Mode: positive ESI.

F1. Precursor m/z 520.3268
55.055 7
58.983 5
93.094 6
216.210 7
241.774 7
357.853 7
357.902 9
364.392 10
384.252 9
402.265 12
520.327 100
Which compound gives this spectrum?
No confident match or formula. tR 4.1 min.

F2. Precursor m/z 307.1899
81.070 16 C6H9+
83.049 7 C5H7O+
93.070 12 C7H9+
95.085 23 C7H11+
107.085 10 C8H11+
109.101 12 C8H13+
119.085 8 C9H11+
121.065 9 C8H9O+
121.101 13 C9H13+
123.081 8 C8H11O+
123.117 12 C9H15+
135.080 100 C9H11O+
137.096 15 C9H13O+
161.097 7 C11H13O+
213.128 7 C15H17O+ loss of C3H10O3
271.169 8 C18H23O2+ loss of 2 H2O
289.179 17
307.189 21 C18H27O4+ (precursor)
Annotation?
Composition C18H27O4+; not identified further. (p = 0.99). tR 4.1 min.

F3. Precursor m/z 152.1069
54.000 3
56.965 5
65.039 3 C5H5+ loss of C4H9NO
69.070 6 C5H9+ loss of C4H5NO
70.942 6
81.070 5 C6H9+ loss of C3H5NO
93.070 5 C7H9+ loss of C2H5NO
95.086 3 C7H11+ loss of C2H3NO
96.081 16 C6H10N+ loss of C3H4O
107.086 6 C8H11+ loss of CH3NO
111.968 10
124.112 13 C8H14N+ loss of CO
135.117 5
152.107 100 C9H14NO+ (precursor)
What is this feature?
Composition C9H14NO+; not identified further. (p = 0.97). tR 4.2 min.

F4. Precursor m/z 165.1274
67.055 13 C5H7+ loss of C6H10O
79.054 13 C6H7+ loss of C5H10O
81.070 25 C6H9+ loss of C5H8O
91.054 17 C7H7+ loss of C4H10O
93.070 20 C7H9+ loss of C4H8O
95.086 9 C7H11+ loss of C4H6O
97.065 9 C6H9O+ loss of C5H8
105.070 33 C8H9+ loss of C3H8O
107.085 21 C8H11+ loss of C3H6O
109.065 9 C7H9O+ loss of C4H8
115.964 5
119.085 27 C9H11+ loss of C2H6O
121.101 35 C9H13+ loss of C2H4O
123.080 10 C8H11O+ loss of C3H6
123.117 7 C9H15+ loss of C2H2O
141.978 11
147.117 65 C11H15+ loss of H2O
165.127 100 C11H17O+ (precursor)
Best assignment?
Composition C11H17O+; not identified further. Class: Organooxygen compounds. (p = 1.00). tR 4.0 min.

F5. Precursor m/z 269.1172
77.938 2
107.049 7 C7H7O+
121.065 9 C8H9O+
133.065 6 C9H9O+
147.081 5 C10H11O+
175.075 100 C11H11O2+ loss of C6H6O
176.078 5
251.106 44 C17H15O2+ loss of H2O
251.194 3
252.110 5
269.117 51 C17H17O3+ (precursor)
What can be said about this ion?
Composition C17H17O3+; not identified further. (p = 1.00). tR 4.0 min.

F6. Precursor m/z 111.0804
55.018 10 C3H3O+ loss of C4H8
55.055 74 C4H7+ loss of C3H4O
67.055 8 C5H7+ loss of C2H4O
69.034 6 C4H5O+ loss of C3H6
69.070 11 C5H9+ loss of C2H2O
69.934 7
70.942 53
75.017 6
77.999 7
83.086 31 C6H11+ loss of CO
87.004 73
88.004 12
88.952 7
91.054 10
93.070 23 C7H9+ loss of H2O
96.009 6
97.010 7
111.080 100 C7H11O+ (precursor)
Annotation?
Composition C7H11O+; not identified further. (p = 0.98). tR 4.0 min.

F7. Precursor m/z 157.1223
55.018 5 C3H3O+
55.055 39 C4H7+
56.965 9
69.070 27 C5H9+ loss of C4H8O2
83.086 100 C6H11+ loss of C3H6O2
97.007 7
97.101 20 C7H13+ loss of C2H4O2
111.081 16 C7H11O+ loss of C2H6O
115.964 21
125.002 12
125.096 9 C8H13O+ loss of CH4O
129.070 10
129.091 7 C7H13O2+ loss of C2H4
Which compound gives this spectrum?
Composition C9H17O2+; not identified further. (p = 1.00). tR 4.1 min.
Possible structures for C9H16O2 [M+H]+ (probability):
- Ethyl 4-heptenoate, CCC=CCCC(=O)OCC: 18%
- ethyl 5-methylhex-5-enoate, C=C(C)CCCC(=O)OCC: 4%
- something else: 78%

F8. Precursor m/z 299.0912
107.049 6 C7H7O+
123.072 2
133.065 5 C9H9O+
235.076 3
239.070 100 C15H11O3+ loss of C2H4O2
240.074 8
253.085 12 C16H13O3+ loss of CH2O2
281.081 31 C17H13O4+ loss of H2O
What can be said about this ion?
Composition C17H15O5+; not identified further. (p = 1.00). tR 4.2 min.

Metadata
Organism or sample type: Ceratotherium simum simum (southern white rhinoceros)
Acquired on: Q Exactive
Health: healthy
Material: feces
Setting: zoo
Sex: female
Latitude and longitude as deposited: 32.88 N, 117.23 W
Extract: methanol-water (1:1)
Method: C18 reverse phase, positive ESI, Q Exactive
Study: SD Zoo - Rhino fecal samples 2019
Tags: Rhino, fecal
